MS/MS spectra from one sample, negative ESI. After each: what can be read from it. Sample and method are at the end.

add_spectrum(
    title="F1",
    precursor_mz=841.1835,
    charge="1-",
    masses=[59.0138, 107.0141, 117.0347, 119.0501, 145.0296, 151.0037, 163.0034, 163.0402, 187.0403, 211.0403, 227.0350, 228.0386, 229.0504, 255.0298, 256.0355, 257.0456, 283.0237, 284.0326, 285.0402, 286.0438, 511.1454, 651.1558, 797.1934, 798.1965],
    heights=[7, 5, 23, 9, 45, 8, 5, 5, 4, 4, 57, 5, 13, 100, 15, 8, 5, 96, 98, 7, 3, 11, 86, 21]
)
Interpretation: Ion C39H37O21-, likely [M-H]- of C39H38O21; structure open. Class: Flavonoids. CE 27.5.
Peaks: 59.0138 C2H3O2- | 117.0347 C8H5O- | 119.0501 C8H7O- | 145.0296 C9H5O2- | 163.0402 C9H7O3- | 227.0350 C13H7O4- | 229.0504 C13H9O4- | 257.0456 C14H9O5- | 284.0326 C15H8O6-• | 285.0402 C15H9O6- | 651.1558 C29H31O17- | 797.1934 C38H37O19-

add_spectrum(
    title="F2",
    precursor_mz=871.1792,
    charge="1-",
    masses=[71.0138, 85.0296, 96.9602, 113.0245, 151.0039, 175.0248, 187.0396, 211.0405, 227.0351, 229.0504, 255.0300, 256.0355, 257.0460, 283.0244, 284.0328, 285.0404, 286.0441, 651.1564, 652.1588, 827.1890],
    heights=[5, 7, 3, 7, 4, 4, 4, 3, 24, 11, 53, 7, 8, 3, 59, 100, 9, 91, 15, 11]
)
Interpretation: Ion C36H39O25-, likely [M-H]- of C36H40O25; structure open. Class: Flavonoids. CE 27.5.
Peaks: 71.0138 C3H3O2- | 85.0296 C4H5O2- | 113.0245 C5H5O3- | 227.0351 C13H7O4- | 229.0504 C13H9O4- | 257.0460 C14H9O5- | 284.0328 C15H8O6-• | 285.0404 C15H9O6- | 651.1564 C29H31O17- | 827.1890 C35H39O23-

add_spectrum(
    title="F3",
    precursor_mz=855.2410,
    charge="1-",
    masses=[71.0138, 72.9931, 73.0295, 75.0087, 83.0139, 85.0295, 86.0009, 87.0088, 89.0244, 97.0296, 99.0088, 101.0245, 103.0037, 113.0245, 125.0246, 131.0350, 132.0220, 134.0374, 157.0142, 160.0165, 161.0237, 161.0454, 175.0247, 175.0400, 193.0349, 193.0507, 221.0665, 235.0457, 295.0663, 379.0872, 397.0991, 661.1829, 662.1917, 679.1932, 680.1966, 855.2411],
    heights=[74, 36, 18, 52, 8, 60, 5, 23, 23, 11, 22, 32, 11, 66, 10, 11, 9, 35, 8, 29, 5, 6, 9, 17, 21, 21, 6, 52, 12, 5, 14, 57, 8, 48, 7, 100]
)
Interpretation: The ion is C34H47O25-. CE 27.5.
Peaks: 71.0138 C3H3O2- | 72.9931 C2HO3- | 73.0295 C3H5O2- | 75.0087 C2H3O3- | 83.0139 C4H3O2- | 85.0295 C4H5O2- | 87.0088 C3H3O3- | 89.0244 C3H5O3- | 97.0296 C5H5O2- | 99.0088 C4H3O3- | 101.0245 C4H5O3- | 103.0037 C3H3O4- | 113.0245 C5H5O3- | 125.0246 C6H5O3- | 131.0350 C5H7O4- | 134.0374 C8H6O2-• | 157.0142 C6H5O5- | 161.0237 C9H5O3- | 161.0454 C6H9O5- | 175.0247 C6H7O6- | 175.0400 C10H7O3- | 193.0349 C6H9O7- | 193.0507 C10H9O4- | 221.0665 C8H13O7- | 235.0457 C8H11O8- | 397.0991 C14H21O13- | 661.1829 C24H37O21- | 662.1917 C24H38O21-• | 679.1932 C24H39O22- | 855.2411 precursor

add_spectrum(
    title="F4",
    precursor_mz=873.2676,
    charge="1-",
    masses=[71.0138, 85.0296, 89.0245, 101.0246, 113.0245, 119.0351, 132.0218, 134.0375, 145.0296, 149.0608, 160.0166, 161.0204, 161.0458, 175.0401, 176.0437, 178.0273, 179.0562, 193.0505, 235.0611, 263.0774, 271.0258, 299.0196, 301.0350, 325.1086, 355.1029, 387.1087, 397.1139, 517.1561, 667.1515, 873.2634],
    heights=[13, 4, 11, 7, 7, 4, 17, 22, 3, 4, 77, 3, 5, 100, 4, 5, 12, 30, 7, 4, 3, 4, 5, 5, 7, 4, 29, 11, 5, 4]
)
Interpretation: The ion is C38H49O23-. CE 27.5.
Peaks: 71.0138 C3H3O2- | 85.0296 C4H5O2- | 89.0245 C3H5O3- | 101.0246 C4H5O3- | 113.0245 C5H5O3- | 134.0375 C8H6O2-• | 149.0608 C9H9O2- | 161.0458 C6H9O5- | 175.0401 C10H7O3- | 179.0562 C6H11O6- | 193.0505 C10H9O4- | 235.0611 C12H11O5- | 301.0350 C15H9O7- | 325.1086 C19H17O5- | 355.1029 C16H19O9- | 387.1087 C20H19O8- | 397.1139 C18H21O10- | 517.1561 C22H29O14- | 667.1515 C29H31O18- | 873.2634 precursor

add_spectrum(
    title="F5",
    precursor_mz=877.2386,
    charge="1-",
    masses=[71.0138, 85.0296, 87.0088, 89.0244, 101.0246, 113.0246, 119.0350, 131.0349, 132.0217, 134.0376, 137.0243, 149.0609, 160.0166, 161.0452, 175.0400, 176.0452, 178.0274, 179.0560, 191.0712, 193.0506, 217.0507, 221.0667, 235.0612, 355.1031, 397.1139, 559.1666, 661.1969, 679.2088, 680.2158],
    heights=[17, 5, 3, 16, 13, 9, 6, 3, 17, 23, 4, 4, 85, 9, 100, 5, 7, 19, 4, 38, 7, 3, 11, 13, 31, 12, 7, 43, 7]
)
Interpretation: Ion C34H50ClO24-, likely [M+Cl]- of C34H50O24; structure open. CE 27.5.
Peaks: 71.0138 C3H3O2- | 85.0296 C4H5O2- | 89.0244 C3H5O3- | 101.0246 C4H5O3- | 113.0246 C5H5O3- | 119.0350 C4H7O4- | 134.0376 C8H6O2-• | 161.0452 C6H9O5- | 175.0400 C10H7O3- | 179.0560 C6H11O6- | 191.0712 C11H11O3- | 193.0506 C10H9O4- | 217.0507 C12H9O4- | 235.0612 C12H11O5- | 355.1031 C16H19O9- | 397.1139 C18H21O10- | 661.1969 C22H42ClO20-

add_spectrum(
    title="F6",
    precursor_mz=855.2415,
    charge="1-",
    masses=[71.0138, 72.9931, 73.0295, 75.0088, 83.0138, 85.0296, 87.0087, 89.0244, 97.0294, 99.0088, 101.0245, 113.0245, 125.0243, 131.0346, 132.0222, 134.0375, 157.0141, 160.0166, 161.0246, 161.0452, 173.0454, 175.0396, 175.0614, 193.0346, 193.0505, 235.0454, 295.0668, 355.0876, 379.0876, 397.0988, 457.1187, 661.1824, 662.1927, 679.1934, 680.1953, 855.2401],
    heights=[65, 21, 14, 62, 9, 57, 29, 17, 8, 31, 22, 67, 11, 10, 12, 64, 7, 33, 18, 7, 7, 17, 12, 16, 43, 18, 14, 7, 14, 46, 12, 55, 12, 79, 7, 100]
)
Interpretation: Ion C34H47O25-, likely [M-H]- of C34H48O25; structure open. CE 27.5.
Peaks: 71.0138 C3H3O2- | 72.9931 C2HO3- | 73.0295 C3H5O2- | 75.0088 C2H3O3- | 83.0138 C4H3O2- | 85.0296 C4H5O2- | 87.0087 C3H3O3- | 89.0244 C3H5O3- | 97.0294 C5H5O2- | 99.0088 C4H3O3- | 101.0245 C4H5O3- | 113.0245 C5H5O3- | 125.0243 C6H5O3- | 131.0346 C5H7O4- | 134.0375 C8H6O2-• | 157.0141 C6H5O5- | 161.0246 C9H5O3- | 161.0452 C6H9O5- | 173.0454 C7H9O5- | 175.0396 C10H7O3- | 175.0614 C7H11O5- | 193.0505 C10H9O4- | 235.0454 C8H11O8- | 295.0668 C10H15O10- | 379.0876 C14H19O12- | 397.0988 C14H21O13- | 661.1824 C24H37O21- | 662.1927 C24H38O21-• | 679.1934 C24H39O22- | 855.2401 precursor

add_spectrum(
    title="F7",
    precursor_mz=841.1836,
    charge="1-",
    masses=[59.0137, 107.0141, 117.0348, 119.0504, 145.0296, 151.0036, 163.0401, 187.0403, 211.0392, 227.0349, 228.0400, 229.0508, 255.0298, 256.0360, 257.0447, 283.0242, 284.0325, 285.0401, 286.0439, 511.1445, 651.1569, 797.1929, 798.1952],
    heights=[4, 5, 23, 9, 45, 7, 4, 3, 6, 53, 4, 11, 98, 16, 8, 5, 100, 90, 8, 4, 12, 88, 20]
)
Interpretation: Ion C39H37O21-, likely [M-H]- of C39H38O21; structure open. Class: Flavonoids. CE 27.5.
Peaks: 117.0348 C8H5O- | 119.0504 C8H7O- | 145.0296 C9H5O2- | 163.0401 C9H7O3- | 227.0349 C13H7O4- | 229.0508 C13H9O4- | 284.0325 C15H8O6-• | 285.0401 C15H9O6- | 651.1569 C29H31O17- | 797.1929 C38H37O19-

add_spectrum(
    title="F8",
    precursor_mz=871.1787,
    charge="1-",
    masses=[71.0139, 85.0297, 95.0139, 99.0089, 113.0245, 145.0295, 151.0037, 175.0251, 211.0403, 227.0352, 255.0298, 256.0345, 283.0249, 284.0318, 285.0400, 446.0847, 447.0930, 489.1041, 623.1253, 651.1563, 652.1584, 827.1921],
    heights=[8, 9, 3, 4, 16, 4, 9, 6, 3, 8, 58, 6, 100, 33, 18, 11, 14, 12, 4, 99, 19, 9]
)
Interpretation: Ion C36H39O25-, likely [M-H]- of C36H40O25; structure open. Class: Flavonoids. CE 27.5.
Peaks: 71.0139 C3H3O2- | 85.0297 C4H5O2- | 113.0245 C5H5O3- | 175.0251 C6H7O6- | 227.0352 C13H7O4- | 285.0400 C15H9O6- | 447.0930 C21H19O11- | 489.1041 C23H21O12- | 623.1253 C27H27O17- | 651.1563 C29H31O17- | 827.1921 C35H39O23-

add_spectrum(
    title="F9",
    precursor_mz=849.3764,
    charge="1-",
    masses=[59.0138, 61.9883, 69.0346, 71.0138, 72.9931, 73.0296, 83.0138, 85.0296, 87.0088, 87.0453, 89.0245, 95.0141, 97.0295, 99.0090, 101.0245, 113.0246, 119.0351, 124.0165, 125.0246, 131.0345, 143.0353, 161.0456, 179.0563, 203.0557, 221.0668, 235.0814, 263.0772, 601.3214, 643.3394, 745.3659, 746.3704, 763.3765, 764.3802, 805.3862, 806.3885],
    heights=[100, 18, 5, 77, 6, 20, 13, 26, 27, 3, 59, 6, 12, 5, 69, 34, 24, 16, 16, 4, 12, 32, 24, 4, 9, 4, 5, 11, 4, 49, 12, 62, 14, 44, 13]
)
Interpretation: The ion is C39H61O20-. CE 27.5.
Peaks: 59.0138 C2H3O2- | 69.0346 C4H5O- | 71.0138 C3H3O2- | 72.9931 C2HO3- | 73.0296 C3H5O2- | 83.0138 C4H3O2- | 85.0296 C4H5O2- | 87.0088 C3H3O3- | 89.0245 C3H5O3- | 95.0141 C5H3O2- | 97.0295 C5H5O2- | 99.0090 C4H3O3- | 101.0245 C4H5O3- | 113.0246 C5H5O3- | 119.0351 C4H7O4- | 124.0165 C6H4O3-• | 125.0246 C6H5O3- | 131.0345 C5H7O4- | 143.0353 C6H7O4- | 161.0456 C6H9O5- | 179.0563 C6H11O6- | 221.0668 C8H13O7- | 263.0772 C10H15O8- | 745.3659 C36H57O16- | 763.3765 C36H59O17- | 805.3862 C38H61O18-

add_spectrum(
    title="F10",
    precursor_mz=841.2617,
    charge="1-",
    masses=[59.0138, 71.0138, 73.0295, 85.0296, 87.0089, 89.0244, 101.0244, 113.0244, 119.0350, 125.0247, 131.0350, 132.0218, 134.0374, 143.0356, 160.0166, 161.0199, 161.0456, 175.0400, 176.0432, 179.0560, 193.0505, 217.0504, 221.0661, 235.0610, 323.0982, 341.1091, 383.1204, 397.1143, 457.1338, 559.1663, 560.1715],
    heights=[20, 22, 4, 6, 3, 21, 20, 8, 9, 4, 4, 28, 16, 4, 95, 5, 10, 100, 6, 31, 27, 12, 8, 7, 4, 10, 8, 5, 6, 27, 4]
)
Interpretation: Ion C34H49O24-, likely [M-H]- of C34H50O24; structure open. CE 27.5.
Peaks: 59.0138 C2H3O2- | 71.0138 C3H3O2- | 85.0296 C4H5O2- | 89.0244 C3H5O3- | 101.0244 C4H5O3- | 113.0244 C5H5O3- | 119.0350 C4H7O4- | 125.0247 C6H5O3- | 131.0350 C5H7O4- | 134.0374 C8H6O2-• | 161.0456 C6H9O5- | 175.0400 C10H7O3- | 179.0560 C6H11O6- | 193.0505 C10H9O4- | 217.0504 C12H9O4- | 221.0661 C8H13O7- | 235.0610 C12H11O5- | 341.1091 C12H21O11- | 383.1204 C14H23O12- | 397.1143 C18H21O10- | 559.1663 C24H31O15-

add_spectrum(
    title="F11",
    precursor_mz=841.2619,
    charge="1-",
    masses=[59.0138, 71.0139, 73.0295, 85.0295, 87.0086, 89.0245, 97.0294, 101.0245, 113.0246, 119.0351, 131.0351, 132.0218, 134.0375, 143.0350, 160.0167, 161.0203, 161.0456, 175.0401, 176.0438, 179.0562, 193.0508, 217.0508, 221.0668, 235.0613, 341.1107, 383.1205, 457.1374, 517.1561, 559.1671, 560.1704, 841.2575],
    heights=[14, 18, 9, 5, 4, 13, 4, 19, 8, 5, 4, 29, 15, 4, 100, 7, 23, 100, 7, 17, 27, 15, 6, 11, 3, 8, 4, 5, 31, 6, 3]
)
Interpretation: Ion C34H49O24-, likely [M-H]- of C34H50O24; structure open. CE 27.5.
Peaks: 59.0138 C2H3O2- | 71.0139 C3H3O2- | 73.0295 C3H5O2- | 85.0295 C4H5O2- | 89.0245 C3H5O3- | 101.0245 C4H5O3- | 113.0246 C5H5O3- | 119.0351 C4H7O4- | 131.0351 C5H7O4- | 134.0375 C8H6O2-• | 143.0350 C6H7O4- | 161.0456 C6H9O5- | 175.0401 C10H7O3- | 179.0562 C6H11O6- | 193.0508 C10H9O4- | 217.0508 C12H9O4- | 221.0668 C8H13O7- | 235.0613 C12H11O5- | 383.1205 C14H23O12- | 517.1561 C22H29O14- | 559.1671 C24H31O15- | 841.2575 precursor

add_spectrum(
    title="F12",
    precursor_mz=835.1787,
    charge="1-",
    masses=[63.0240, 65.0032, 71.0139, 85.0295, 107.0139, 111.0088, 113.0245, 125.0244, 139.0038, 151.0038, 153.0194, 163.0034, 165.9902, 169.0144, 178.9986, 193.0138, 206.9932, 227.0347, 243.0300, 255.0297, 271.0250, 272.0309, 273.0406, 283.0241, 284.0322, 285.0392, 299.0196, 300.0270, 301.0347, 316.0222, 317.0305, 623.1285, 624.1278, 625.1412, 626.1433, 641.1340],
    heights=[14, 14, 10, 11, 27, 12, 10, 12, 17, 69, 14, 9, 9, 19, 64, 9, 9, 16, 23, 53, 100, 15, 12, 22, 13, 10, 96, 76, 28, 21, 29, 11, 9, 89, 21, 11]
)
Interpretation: The ion is C33H39O25-. CE 27.5.
Peaks: 63.0240 C5H3- | 65.0032 C4HO- | 71.0139 C3H3O2- | 85.0295 C4H5O2- | 111.0088 C5H3O3- | 113.0245 C5H5O3- | 125.0244 C6H5O3- | 153.0194 C7H5O4- | 169.0144 C7H5O5- | 193.0138 C9H5O5- | 227.0347 C13H7O4- | 243.0300 C13H7O5- | 273.0406 C14H9O6- | 284.0322 C15H8O6-• | 300.0270 C15H8O7-• | 316.0222 C15H8O8-• | 317.0305 C15H9O8- | 625.1412 C27H29O17-

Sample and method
Study organism: Allium macrostemon
MS platform: Q Exactive
Study: Reference metabolome of Allium macrostemon, several tissues, redundant spectra removed
